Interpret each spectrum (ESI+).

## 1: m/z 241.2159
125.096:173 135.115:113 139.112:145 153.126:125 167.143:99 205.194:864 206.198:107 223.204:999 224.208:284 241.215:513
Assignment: Likely formula C15H28O2 ([M+H]+, ion C15H29O2+). Confidence 0.94. Retention 6.9 min.
Annotated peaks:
125.096: C8H13O+
139.112: C9H15O+
167.143: C11H19O+
205.194: C15H25+
223.204: C15H27O+
241.215: C15H29O2+ precursor

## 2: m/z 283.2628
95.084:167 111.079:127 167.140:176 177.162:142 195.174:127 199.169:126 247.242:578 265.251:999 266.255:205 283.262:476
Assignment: Composition C18H35O2+; not identified further. Confidence 1.00. Retention 7.8 min.
Annotated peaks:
195.174: C13H23O+
199.169: C12H23O2+
247.242: C18H31+
265.251: C18H33O+
283.262: C18H35O2+ precursor

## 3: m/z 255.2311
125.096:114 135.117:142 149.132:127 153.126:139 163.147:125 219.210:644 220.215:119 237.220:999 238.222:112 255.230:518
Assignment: Composition C16H31O2+; not identified further. Confidence 1.00. Retention 7.2 min.
Annotated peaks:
125.096: C8H13O+
135.117: C10H15+
153.126: C10H17O+
219.210: C16H27+
237.220: C16H29O+
255.230: C16H31O2+ precursor

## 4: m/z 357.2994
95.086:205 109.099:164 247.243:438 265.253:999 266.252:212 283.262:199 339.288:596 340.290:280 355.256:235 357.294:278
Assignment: Likely formula C21H40O4 ([M+H]+, ion C21H41O4+). Likely class: Glycerolipids. Confidence 0.95. Retention 7.4 min.
Annotated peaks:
95.086: C7H11+
247.243: C18H31+
265.253: C18H33O+
283.262: C18H35O2+
339.288: C21H39O3+

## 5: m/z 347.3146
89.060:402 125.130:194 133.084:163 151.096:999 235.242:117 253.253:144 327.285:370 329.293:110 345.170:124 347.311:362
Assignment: Likely formula C20H42O4 ([M+H]+, ion C20H43O4+). Confidence 0.92. Retention 7.4 min.
Structure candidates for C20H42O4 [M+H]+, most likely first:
2-[2-(2-tetradecoxyethoxy)ethoxy]ethanol, CCCCCCCCCCCCCCOCCOCCOCCO, p=30%
2-[2-(2-tetradecan-5-yloxyethoxy)ethoxy]ethanol, CCCCCCCCCC(CCCC)OCCOCCOCCO, p=5%
1-[2-[2-(2-hexoxyethoxy)ethoxy]ethoxy]octane, CCCCCCCCOCCOCCOCCOCCCCCC, p=4%
1-[2-[2-(2-heptoxyethoxy)ethoxy]ethoxy]heptane, CCCCCCCOCCOCCOCCOCCCCCCC, p=4%
2-[2-(2-tetradecan-7-yloxyethoxy)ethoxy]ethanol, CCCCCCCC(CCCCCC)OCCOCCOCCO, p=4%
not listed, p=53%
Annotated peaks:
151.096: C6H15O4+
235.242: C17H31+
253.253: C17H33O+

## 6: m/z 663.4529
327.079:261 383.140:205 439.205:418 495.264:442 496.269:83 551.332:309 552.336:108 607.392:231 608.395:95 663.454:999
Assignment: Level 3: C42H63O4P | [M+H]+ | Tris(2,4-di-tert-butylphenyl)phosphate or isomer | CC(C)(C)c1ccc(OP(=O)(Oc2ccc(C(C)(C)C)cc2C(C)(C)C)Oc2ccc(C(C)(C)C)cc2C(C)(C)C)c(C(C)(C)C)c1. Retention 9.2 min.
Annotated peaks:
383.140: C22H24O4P+
439.205: C26H32O4P+
495.264: C30H40O4P+
551.332: C34H48O4P+
607.392: C38H56O4P+
663.454: C42H64O4P+ precursor

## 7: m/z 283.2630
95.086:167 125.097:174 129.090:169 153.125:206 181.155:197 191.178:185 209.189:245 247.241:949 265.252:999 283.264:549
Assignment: Composition C18H35O2+; not identified further. Confidence 1.00. Retention 7.8 min.
Annotated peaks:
95.086: C7H11+
125.097: C8H13O+
129.090: C7H13O2+
209.189: C14H25O+
247.241: C18H31+
265.252: C18H33O+
283.264: C18H35O2+ precursor

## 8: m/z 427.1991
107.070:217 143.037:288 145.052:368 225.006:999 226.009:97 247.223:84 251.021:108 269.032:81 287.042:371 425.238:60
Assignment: Likely formula C18H34O9S ([M+H]+, ion C18H35O9S+). Likely class: Fatty Acyls. Confidence 0.94. Retention 5.2 min.
Structure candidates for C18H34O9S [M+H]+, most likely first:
CCCCCCCCCCOCCOCCOC(=O)CC(C(=O)O)S(=O)(=O)O (in silico), p=9%
CCCCCCCCCCOCCOCCOC(=O)C(CC(=O)O)S(=O)(=O)O (in silico), p=9%
not listed, p=82%
Annotated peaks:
107.070: C4H11O3+
225.006: C6H9O7S+
269.032: C8H13O8S+
287.042: C8H15O9S+

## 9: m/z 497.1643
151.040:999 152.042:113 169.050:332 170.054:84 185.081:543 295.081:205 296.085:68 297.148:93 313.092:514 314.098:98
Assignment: Likely formula C23H28O12 ([M+H]+, ion C23H29O12+). Confidence 0.96. Retention 3.3 min.
Structure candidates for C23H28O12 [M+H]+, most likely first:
COc1cc(C(=O)OCC2OC(Oc3cc(OC)c(OC)c(OC)c3)C(O)C(O)C2O)ccc1O, p=44%
not listed, p=56%
Annotated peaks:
151.040: C8H7O3+
169.050: C8H9O4+
185.081: C9H13O4+
295.081: C14H15O7+
297.148: C19H21O3+
313.092: C14H17O8+

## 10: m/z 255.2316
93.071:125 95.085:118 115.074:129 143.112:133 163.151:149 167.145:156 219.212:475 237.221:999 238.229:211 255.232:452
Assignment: Composition C16H31O2+; not identified further. Confidence 1.00. Retention 7.2 min.
Annotated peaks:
93.071: C7H9+
95.085: C7H11+
115.074: C6H11O2+
219.212: C16H27+
237.221: C16H29O+
255.232: C16H31O2+ precursor

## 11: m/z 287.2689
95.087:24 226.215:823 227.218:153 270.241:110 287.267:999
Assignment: Likely formula C16H34N2O2 ([M+H]+, ion C16H35N2O2+). Confidence 0.99. Retention 4.6 min.
Structure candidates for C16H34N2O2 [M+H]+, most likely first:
N-[2-(2-hydroxyethylamino)ethyl]dodecanamide, CCCCCCCCCCCC(=O)NCCNCCO, p=47%
N-(2-aminoethyl)-N-(2-hydroxyethyl)dodecanamide, CCCCCCCCCCCC(=O)N(CCN)CCO, p=5%
not listed, p=48%
Annotated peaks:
226.215: C14H28NO+
270.241: C16H32NO2+
287.267: C16H35N2O2+ precursor

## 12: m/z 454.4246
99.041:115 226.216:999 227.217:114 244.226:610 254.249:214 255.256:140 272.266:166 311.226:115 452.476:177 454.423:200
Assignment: Likely formula C28H55NO3 ([M+H]+, ion C28H56NO3+). Likely class: Fatty Acyls. Confidence 0.93. Retention 9.2 min.
Structure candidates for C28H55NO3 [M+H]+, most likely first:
CCCCCCCCCCCCCC(=O)OCCNC(=O)CCCCCCCCCCC (in silico), p=16%
N-dodecanoyl-N-(2-hydroxyethyl)tetradecanamide, CCCCCCCCCCCCCC(=O)N(CCO)C(=O)CCCCCCCCCCC, p=4%
not listed, p=80%
Annotated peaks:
226.216: C14H28NO+
244.226: C14H30NO2+
254.249: C16H32NO+
454.423: C28H56NO3+ precursor

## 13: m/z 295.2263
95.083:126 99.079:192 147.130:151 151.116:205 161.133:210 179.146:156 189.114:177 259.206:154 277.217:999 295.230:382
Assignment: Composition C18H31O3+; not identified further. Confidence 1.00. Retention 4.1 min.
Annotated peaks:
99.079: C6H11O+
161.133: C12H17+
259.206: C18H27O+
277.217: C18H29O2+

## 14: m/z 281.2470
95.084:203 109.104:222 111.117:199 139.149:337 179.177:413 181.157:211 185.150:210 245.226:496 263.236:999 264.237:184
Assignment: Composition C18H33O2+; not identified further. Confidence 1.00. Retention 7.4 min.
Annotated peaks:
95.084: C7H11+
111.117: C8H15+
139.149: C10H19+
181.157: C12H21O+
245.226: C18H29+
263.236: C18H31O+

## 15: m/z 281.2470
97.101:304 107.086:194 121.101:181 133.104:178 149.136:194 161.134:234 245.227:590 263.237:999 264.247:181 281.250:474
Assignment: Composition C18H33O2+; not identified further. Confidence 1.00. Retention 7.4 min.
Annotated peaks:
97.101: C7H13+
107.086: C8H11+
121.101: C9H13+
245.227: C18H29+
263.237: C18H31O+
281.250: C18H33O2+ precursor

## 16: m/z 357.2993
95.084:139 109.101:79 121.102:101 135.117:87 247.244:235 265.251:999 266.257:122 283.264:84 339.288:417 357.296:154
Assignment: [M+H]+ of C21H40O4. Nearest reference: MG 18:1; the fit is partial. The chain is known only by its carbons and double bonds. (monoacylglycerol). Retention 7.4 min.
Annotated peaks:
109.101: C8H13+
121.102: C9H13+
135.117: C10H15+
247.244: C18H31+
265.251: C18H33O+
283.264: C18H35O2+
339.288: C21H39O3+
357.296: C21H41O4+ precursor

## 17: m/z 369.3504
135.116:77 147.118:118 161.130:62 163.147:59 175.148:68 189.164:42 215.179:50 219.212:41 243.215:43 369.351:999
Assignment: Composition C27H45+; not identified further. Likely class: Steroids and steroid derivatives. Confidence 1.00. Retention 9.6 min.
Annotated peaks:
135.116: C10H15+
147.118: C11H15+
163.147: C12H19+
175.148: C13H19+
189.164: C14H21+
215.179: C16H23+
219.212: C16H27+
369.351: C27H45+ precursor

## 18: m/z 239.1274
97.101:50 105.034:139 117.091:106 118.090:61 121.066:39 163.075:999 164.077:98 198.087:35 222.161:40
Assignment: Likely formula C13H18O4 ([M+H]+, ion C13H19O4+). Likely class: Benzene and substituted derivatives. Confidence 0.98. Retention 4.1 min.
Structure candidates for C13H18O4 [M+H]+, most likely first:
1-(2-hydroxypropoxy)propan-2-yl benzoate, CC(O)COCC(C)OC(=O)c1ccccc1, p=30%
3-(3-hydroxypropoxy)propyl benzoate, O=C(OCCCOCCCO)c1ccccc1, p=12%
2-(2-hydroxypropoxy)propyl benzoate, CC(O)COC(C)COC(=O)c1ccccc1, p=6%
1-(1-hydroxypropan-2-yloxy)propan-2-yl benzoate, CC(CO)OCC(C)OC(=O)c1ccccc1, p=6%
2-(1-hydroxypropan-2-yloxy)propyl benzoate, CC(CO)OC(C)COC(=O)c1ccccc1, p=3%
not listed, p=43%
Annotated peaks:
97.101: C7H13+
105.034: C7H5O+
117.091: C6H13O2+
163.075: C10H11O2+

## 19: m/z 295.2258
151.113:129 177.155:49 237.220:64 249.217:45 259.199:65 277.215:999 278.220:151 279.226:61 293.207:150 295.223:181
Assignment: Composition C18H31O3+; not identified further. Confidence 1.00. Retention 6.2 min.
Annotated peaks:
237.220: C16H29O+
277.215: C18H29O2+
295.223: C18H31O3+ precursor

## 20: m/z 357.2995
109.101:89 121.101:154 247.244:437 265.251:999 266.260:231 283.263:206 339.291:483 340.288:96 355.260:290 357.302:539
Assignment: C21H40O4, [M+H]+: MG 18:1 or an isomer (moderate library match). (monoacylglycerol). Retention 7.3 min.
Annotated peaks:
109.101: C8H13+
121.101: C9H13+
247.244: C18H31+
265.251: C18H33O+
283.263: C18H35O2+
339.291: C21H39O3+
357.302: C21H41O4+ precursor

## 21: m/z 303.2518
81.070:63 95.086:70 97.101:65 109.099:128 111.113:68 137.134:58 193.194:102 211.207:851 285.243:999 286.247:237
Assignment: Lipid MG 14:0 (C17H34O4, [M+H]+), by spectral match. Class: monoacylglycerol. Retention 6.5 min.
Annotated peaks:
81.070: C6H9+
95.086: C7H11+
97.101: C7H13+
193.194: C14H25+
211.207: C14H27O+
285.243: C17H33O3+

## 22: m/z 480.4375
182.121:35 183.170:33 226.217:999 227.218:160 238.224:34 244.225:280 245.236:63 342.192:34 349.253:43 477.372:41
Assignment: Composition C30H58NO3+; not identified further. Confidence 0.98. Retention 9.3 min.
Annotated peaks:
226.217: C14H28NO+
244.225: C14H30NO2+

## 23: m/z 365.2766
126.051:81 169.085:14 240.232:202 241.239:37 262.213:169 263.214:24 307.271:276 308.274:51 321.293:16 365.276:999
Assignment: [M+Na]+ of C19H38N2O3: Lauramidopropyl betaine, CCCCCCCCCCCC(=O)NCCC[N+](C)(C)CC(=O)[O-], or an isomer much like it. Likely class: Carboxylic acids and derivatives. Confidence 0.90. Retention 4.6 min.
Structure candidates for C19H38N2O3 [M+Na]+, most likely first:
Lauramidopropyl betaine, CCCCCCCCCCCC(=O)NCCC[N+](C)(C)CC(=O)[O-], p=90%
not listed, p=10%
Annotated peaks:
169.085: C9H13O3+
240.232: C15H30NO+
262.213: C15H29NNaO+
307.271: C17H36N2NaO+
365.276: C19H38N2NaO3+ precursor

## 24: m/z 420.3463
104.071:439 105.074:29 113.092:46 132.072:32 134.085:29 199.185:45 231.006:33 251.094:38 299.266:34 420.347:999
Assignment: Composition C26H46NO3+; not identified further. Confidence 0.96. Retention 6.2 min.
Annotated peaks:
104.071: C4H10NO2+
420.347: C26H46NO3+ precursor

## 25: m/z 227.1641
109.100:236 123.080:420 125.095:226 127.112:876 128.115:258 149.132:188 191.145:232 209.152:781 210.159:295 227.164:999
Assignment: Likely formula C13H22O3 ([M+H]+, ion C13H23O3+). Confidence 0.95. Retention 3.0 min.
Structure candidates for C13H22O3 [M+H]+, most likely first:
6,6-dimethyl-2,5,10-undecanetrione, CC(=O)CCCC(C)(C)C(=O)CCC(C)=O, p=24%
not listed, p=76%
Annotated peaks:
109.100: C8H13+
123.080: C8H11O+
125.095: C8H13O+
127.112: C8H15O+
149.132: C11H17+
209.152: C13H21O2+
227.164: C13H23O3+ precursor

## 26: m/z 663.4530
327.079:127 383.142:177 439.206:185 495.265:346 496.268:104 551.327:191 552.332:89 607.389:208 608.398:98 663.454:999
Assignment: Neutral formula C42H63O4P ([M+H]+); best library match Tris(2,4-di-tert-butylphenyl)phosphate, SMILES CC(C)(C)c1ccc(OP(=O)(Oc2ccc(C(C)(C)C)cc2C(C)(C)C)Oc2ccc(C(C)(C)C)cc2C(C)(C)C)c(C(C)(C)C)c1. Retention 9.3 min.
Annotated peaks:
383.142: C22H24O4P+
439.206: C26H32O4P+
495.265: C30H40O4P+
551.327: C34H48O4P+
607.389: C38H56O4P+
663.454: C42H64O4P+ precursor

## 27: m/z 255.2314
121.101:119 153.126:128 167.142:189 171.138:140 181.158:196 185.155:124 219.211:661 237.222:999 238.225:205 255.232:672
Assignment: Composition C16H31O2+; not identified further. Confidence 1.00. Retention 7.2 min.
Annotated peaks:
121.101: C9H13+
167.142: C11H19O+
171.138: C10H19O2+
181.158: C12H21O+
219.211: C16H27+
237.222: C16H29O+
255.232: C16H31O2+ precursor

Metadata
Species: Homo sapiens
Instrument: maXis
Preparation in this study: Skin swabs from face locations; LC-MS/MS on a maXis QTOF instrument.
Treatment: Colgate facial cleanser
Material: facial skin swab
Time: day 1, 8 hours after first use
Dataset: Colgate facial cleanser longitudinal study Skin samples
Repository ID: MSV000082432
